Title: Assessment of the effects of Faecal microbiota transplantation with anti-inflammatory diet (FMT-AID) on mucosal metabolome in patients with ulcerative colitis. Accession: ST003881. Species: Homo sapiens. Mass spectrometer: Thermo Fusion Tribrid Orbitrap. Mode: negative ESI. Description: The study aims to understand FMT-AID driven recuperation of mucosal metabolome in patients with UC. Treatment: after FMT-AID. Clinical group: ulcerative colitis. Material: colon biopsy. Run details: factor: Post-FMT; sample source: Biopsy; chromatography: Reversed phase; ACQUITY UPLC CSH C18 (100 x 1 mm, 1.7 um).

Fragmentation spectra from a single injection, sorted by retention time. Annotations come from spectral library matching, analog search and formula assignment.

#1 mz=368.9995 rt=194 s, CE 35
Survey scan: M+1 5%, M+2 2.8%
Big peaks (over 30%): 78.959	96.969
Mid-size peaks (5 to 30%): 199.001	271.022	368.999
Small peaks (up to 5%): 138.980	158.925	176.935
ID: Level 3: related to the [M-H]- ion of Fructose 1,6-biphosphate, O=C(C(O)COP(=O)(O)O)C(O)C(O)COP(=O)(O)O, with +CH2O (+30.0106 Da). Ion C7H15O13P2-, neutral C7H16O13P2.
Assigned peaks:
m/z 368.999 precursor
m/z 271.022 C7H12O9P- (H3PO4 lost)
m/z 199.001 C4H8O7P-
m/z 138.980 C2H4O5P-
m/z 96.969 H2O4P-
m/z 78.959 O3P-

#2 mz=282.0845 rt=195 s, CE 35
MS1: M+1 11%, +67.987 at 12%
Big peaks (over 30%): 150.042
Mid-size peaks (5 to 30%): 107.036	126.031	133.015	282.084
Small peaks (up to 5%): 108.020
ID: [M-H]-, C10H13N5O5, N=c1nc(O)c2ncn(C3OC(CO)C(O)C3O)c2[nH]1, Guanosine [level 2] A positional isomer or stereoisomer could give the same spectrum. Belongs to Purine nucleosides.
Assigned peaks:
m/z 282.084 precursor
m/z 150.042 C5H4N5O- (*n1cnc2c(O)nc(=N)[nH]c21)
m/z 126.031 C4H4N3O2-
m/z 108.020 C4H2N3O-
m/z 107.036 C4H3N4-

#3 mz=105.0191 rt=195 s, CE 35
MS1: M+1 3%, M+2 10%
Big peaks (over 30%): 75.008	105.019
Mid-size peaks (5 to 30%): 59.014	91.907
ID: Ion formula C3H5O4-; adduct and structure open.
Assigned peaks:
m/z 105.019 precursor
m/z 75.008 C2H3O3- (CH2O lost)
m/z 59.014 C2H3O2- (CH2O2 lost)

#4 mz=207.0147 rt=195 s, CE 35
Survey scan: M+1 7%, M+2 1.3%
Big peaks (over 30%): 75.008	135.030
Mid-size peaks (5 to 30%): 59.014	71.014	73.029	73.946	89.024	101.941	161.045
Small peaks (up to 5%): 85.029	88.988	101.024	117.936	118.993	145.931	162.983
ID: Likely formula C6H8O8 ([M-H]-, ion C6H7O8-).
Assigned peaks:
m/z 135.030 C4H7O5- (C2O3 lost)
m/z 101.024 C4H5O3-
m/z 89.024 C3H5O3-
m/z 75.008 C2H3O3-
m/z 73.029 C3H5O2-
m/z 71.014 C3H3O2-
m/z 59.014 C2H3O2-
Ranked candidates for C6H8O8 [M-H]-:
0.37 3,4-dihydroxy-2-oxalooxybutanoic acid, O=C(O)C(=O)OC(C(=O)O)C(O)CO
0.07 2,3-dihydroxy-4-oxalooxybutanoic acid, O=C(O)C(=O)OCC(O)C(O)C(=O)O (in silico)
0.03 2,4-dihydroxy-3-oxalooxybutanoic acid, O=C(O)C(=O)OC(CO)C(O)C(=O)O (in silico)
0.53 none of these

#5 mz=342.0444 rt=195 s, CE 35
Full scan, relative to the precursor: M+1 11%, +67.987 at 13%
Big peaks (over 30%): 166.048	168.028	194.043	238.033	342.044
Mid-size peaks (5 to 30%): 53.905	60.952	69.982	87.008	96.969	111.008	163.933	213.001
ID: Likely formula C11H15NO10 ([M+Na-2H]-, ion C11H13NNaO10-). Class: Carboxylic acids and derivatives. Another ion of the same compound would help confirm this.
Assigned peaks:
m/z 342.044 precursor
m/z 238.033 C8H9NNaO6-
m/z 213.001 C6H6NaO7-
m/z 194.043 C7H9NNaO4-
m/z 168.028 C5H7NNaO4-
m/z 166.048 C6H9NNaO3-
m/z 111.008 C5H3O3-
m/z 87.008 C3H3O3-

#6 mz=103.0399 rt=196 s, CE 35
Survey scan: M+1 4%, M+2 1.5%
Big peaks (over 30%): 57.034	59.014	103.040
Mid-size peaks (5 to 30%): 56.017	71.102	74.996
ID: Ion formula C4H7O3-; adduct and structure open.
Assigned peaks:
m/z 103.040 precursor
m/z 59.014 C2H3O2- (C2H4O lost)
m/z 57.034 C3H5O- (CH2O2 lost)

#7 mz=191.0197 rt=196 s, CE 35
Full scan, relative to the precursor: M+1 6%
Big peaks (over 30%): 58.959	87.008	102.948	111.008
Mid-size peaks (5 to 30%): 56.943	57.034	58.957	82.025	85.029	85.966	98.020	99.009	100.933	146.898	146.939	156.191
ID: Citric acid, O=C(O)CC(O)(CC(=O)O)C(=O)O; C6H8O7, [M-H]-. No standard was run. Class: Carboxylic acids and derivatives.
Assigned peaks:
m/z 111.008 C5H3O3- (CH4O4 lost)
m/z 99.009 C4H3O3- (C2H4O4 lost)
m/z 87.008 C3H3O3-
m/z 85.029 C4H5O2-
m/z 57.034 C3H5O-
Ranked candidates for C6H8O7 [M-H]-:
0.92 Citric acid, O=C(O)CC(O)(CC(=O)O)C(=O)O
0.08 none of these

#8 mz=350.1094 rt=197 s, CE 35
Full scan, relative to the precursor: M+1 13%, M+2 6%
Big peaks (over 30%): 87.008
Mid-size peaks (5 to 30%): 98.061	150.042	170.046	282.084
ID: Likely formula C13H21NO10 ([M-H]-, ion C13H20NO10-). Class: Organooxygen compounds.
Assigned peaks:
m/z 170.046 C7H8NO4-
m/z 98.061 C5H8NO-
m/z 87.008 C3H3O3-
Ranked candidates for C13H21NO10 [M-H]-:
0.47 N-Acetyl-9-O-acetylneuraminic acid, CC(=O)NC1C(O)CC(O)(C(=O)O)OC1C(O)C(O)COC(C)=O
0.10 7-O-Acetyl-N-acetylneuraminic acid, CC(=O)NC1C(O)CC(O)(C(=O)O)OC1C(OC(C)=O)C(O)CO
0.05 CC(=O)NC(C(O)CC(=O)C(=O)O)C(O)C(O)C(O)COC(C)=O
0.04 CC(=O)NC1C(O)CC(O)(C(=O)O)OC1C(O)C(CO)OC(C)=O
0.03 CC(=O)NC1C(OC(C)=O)CC(O)(C(=O)O)OC1C(O)C(O)CO
0.31 none of these

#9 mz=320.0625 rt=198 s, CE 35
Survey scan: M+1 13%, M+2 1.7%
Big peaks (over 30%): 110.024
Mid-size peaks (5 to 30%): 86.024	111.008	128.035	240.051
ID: Likely formula C11H15NO10 ([M-H]-, ion C11H14NO10-). Class: Carboxylic acids and derivatives.
Assigned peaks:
m/z 240.051 C10H10NO6- (CH4O4 lost)
m/z 128.035 C5H6NO3-
m/z 111.008 C5H3O3-
m/z 110.024 C5H4NO2-
m/z 86.024 C3H4NO2-
Ranked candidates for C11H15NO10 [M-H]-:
0.47 O=C(O)CCC(NC(=O)CC(O)(CC(=O)O)C(=O)O)C(=O)O
0.30 O=C(O)CCC(NC(=O)C(O)(CC(=O)O)CC(=O)O)C(=O)O
0.23 none of these

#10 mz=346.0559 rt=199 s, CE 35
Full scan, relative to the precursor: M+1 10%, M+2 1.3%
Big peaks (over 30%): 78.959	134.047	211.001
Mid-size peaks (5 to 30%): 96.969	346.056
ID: Ion formula C10H13N5O7P-; adduct and structure open. Class: Purine nucleotides.
Assigned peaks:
m/z 346.056 precursor
m/z 211.001 C5H8O7P-
m/z 134.047 C5H4N5-
m/z 96.969 H2O4P-
m/z 78.959 O3P-

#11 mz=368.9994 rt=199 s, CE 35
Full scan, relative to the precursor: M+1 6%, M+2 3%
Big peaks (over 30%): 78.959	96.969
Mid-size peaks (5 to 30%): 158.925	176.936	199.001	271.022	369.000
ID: Level 3: related to the [M-H]- ion of Fructose 1,6-biphosphate, O=C(C(O)COP(=O)(O)O)C(O)C(O)COP(=O)(O)O, with +CH2O (+30.0106 Da). So [M-H]- of C7H16O13P2.
Assigned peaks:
m/z 369.000 precursor
m/z 271.022 C7H12O9P- (H3PO4 lost)
m/z 199.001 C4H8O7P-
m/z 96.969 H2O4P-
m/z 78.959 O3P-

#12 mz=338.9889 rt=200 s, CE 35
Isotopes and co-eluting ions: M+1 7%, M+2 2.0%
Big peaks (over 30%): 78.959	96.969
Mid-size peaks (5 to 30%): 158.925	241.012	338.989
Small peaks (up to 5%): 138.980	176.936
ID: Likely formula C6H14O12P2 ([M-H]-, ion C6H13O12P2-). Class: Organooxygen compounds.
Assigned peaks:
m/z 338.989 precursor
m/z 241.012 C6H10O8P- (H3PO4 lost)
m/z 96.969 H2O4P-
m/z 78.959 O3P-
Ranked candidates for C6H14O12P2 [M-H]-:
0.30 Fosfructose, O=P(O)(O)OCC1OC(O)(COP(=O)(O)O)C(O)C1O
0.14 1,6-di-O-phosphono-fructose, O=C(COP(=O)(O)O)C(O)C(O)C(O)COP(=O)(O)O
0.13 Fructose 2,6-bisphosphate, O=P(O)(O)OCC1OC(CO)(OP(=O)(O)O)C(O)C1O
0.43 none of these

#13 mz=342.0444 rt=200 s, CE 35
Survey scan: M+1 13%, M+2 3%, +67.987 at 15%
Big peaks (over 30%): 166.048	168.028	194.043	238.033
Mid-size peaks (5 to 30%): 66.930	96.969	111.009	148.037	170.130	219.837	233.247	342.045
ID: Likely formula C11H15NO10 ([M+Na-2H]-, ion C11H13NNaO10-). Class: Carboxylic acids and derivatives. Another ion of the same compound would help confirm this.
Assigned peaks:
m/z 342.045 precursor
m/z 238.033 C8H9NNaO6-
m/z 194.043 C7H9NNaO4-
m/z 168.028 C5H7NNaO4-
m/z 166.048 C6H9NNaO3-
m/z 148.037 C6H7NNaO2-
m/z 111.009 C5H3O3-

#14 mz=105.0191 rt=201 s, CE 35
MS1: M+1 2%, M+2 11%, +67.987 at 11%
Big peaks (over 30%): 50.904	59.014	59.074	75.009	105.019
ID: Ion formula C3H5O4-; adduct and structure open.
Assigned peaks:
m/z 105.019 precursor
m/z 75.009 C2H3O3- (CH2O lost)
m/z 59.014 C2H3O2- (CH2O2 lost)

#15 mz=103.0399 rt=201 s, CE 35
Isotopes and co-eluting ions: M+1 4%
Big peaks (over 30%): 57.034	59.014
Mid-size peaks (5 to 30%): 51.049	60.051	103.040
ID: Ion formula C4H7O3-; adduct and structure open.
Assigned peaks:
m/z 103.040 precursor
m/z 59.014 C2H3O2- (C2H4O lost)
m/z 57.034 C3H5O- (CH2O2 lost)

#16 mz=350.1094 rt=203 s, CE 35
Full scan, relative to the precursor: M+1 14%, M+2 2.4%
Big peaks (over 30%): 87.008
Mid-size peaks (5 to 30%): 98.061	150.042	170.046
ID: Likely formula C13H21NO10 ([M-H]-, ion C13H20NO10-). Class: Organooxygen compounds.
Assigned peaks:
m/z 170.046 C7H8NO4-
m/z 98.061 C5H8NO-
m/z 87.008 C3H3O3-
Ranked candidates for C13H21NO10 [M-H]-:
0.47 N-Acetyl-9-O-acetylneuraminic acid, CC(=O)NC1C(O)CC(O)(C(=O)O)OC1C(O)C(O)COC(C)=O
0.10 7-O-Acetyl-N-acetylneuraminic acid, CC(=O)NC1C(O)CC(O)(C(=O)O)OC1C(OC(C)=O)C(O)CO
0.05 CC(=O)NC(C(O)CC(=O)C(=O)O)C(O)C(O)C(O)COC(C)=O
0.04 CC(=O)NC1C(O)CC(O)(C(=O)O)OC1C(O)C(CO)OC(C)=O
0.03 CC(=O)NC1C(OC(C)=O)CC(O)(C(=O)O)OC1C(O)C(O)CO
0.31 none of these

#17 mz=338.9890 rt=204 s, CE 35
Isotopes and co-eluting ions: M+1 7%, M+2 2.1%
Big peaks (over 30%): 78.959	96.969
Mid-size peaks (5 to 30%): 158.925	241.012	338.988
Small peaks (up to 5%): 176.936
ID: Likely formula C6H14O12P2 ([M-H]-, ion C6H13O12P2-). Class: Organooxygen compounds.
Assigned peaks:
m/z 338.988 precursor
m/z 241.012 C6H10O8P- (H3PO4 lost)
m/z 96.969 H2O4P-
m/z 78.959 O3P-
Ranked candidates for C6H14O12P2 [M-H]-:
0.30 Fosfructose, O=P(O)(O)OCC1OC(O)(COP(=O)(O)O)C(O)C1O
0.14 1,6-di-O-phosphono-fructose, O=C(COP(=O)(O)O)C(O)C(O)C(O)COP(=O)(O)O
0.13 Fructose 2,6-bisphosphate, O=P(O)(O)OCC1OC(CO)(OP(=O)(O)O)C(O)C1O
0.43 none of these

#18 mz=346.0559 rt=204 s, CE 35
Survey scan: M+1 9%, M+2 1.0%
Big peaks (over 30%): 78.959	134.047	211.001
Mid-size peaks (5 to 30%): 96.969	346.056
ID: Ion formula C10H13N5O7P-; adduct and structure open. Class: Purine nucleotides.
Assigned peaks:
m/z 346.056 precursor
m/z 211.001 C5H8O7P-
m/z 134.047 C5H4N5-
m/z 96.969 H2O4P-
m/z 78.959 O3P-

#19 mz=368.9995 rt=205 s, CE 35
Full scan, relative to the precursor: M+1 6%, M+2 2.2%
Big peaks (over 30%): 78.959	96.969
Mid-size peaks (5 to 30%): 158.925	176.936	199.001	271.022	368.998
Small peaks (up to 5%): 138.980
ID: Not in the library, but it fragments like Fructose 1,6-biphosphate (O=C(C(O)COP(=O)(O)O)C(O)C(O)COP(=O)(O)O) offset by +30.0106 = +CH2O. Likely C7H16O13P2, observed as [M-H]-.
Assigned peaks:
m/z 368.998 precursor
m/z 271.022 C7H12O9P- (H3PO4 lost)
m/z 199.001 C4H8O7P-
m/z 138.980 C2H4O5P-
m/z 96.969 H2O4P-
m/z 78.959 O3P-

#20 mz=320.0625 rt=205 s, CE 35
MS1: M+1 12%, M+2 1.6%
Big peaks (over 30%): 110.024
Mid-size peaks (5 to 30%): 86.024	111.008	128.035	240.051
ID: Likely formula C11H15NO10 ([M-H]-, ion C11H14NO10-). Class: Carboxylic acids and derivatives.
Assigned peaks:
m/z 240.051 C10H10NO6- (CH4O4 lost)
m/z 128.035 C5H6NO3-
m/z 111.008 C5H3O3-
m/z 110.024 C5H4NO2-
m/z 86.024 C3H4NO2-
Ranked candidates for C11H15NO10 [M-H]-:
0.47 O=C(O)CCC(NC(=O)CC(O)(CC(=O)O)C(=O)O)C(=O)O
0.30 O=C(O)CCC(NC(=O)C(O)(CC(=O)O)CC(=O)O)C(=O)O
0.23 none of these
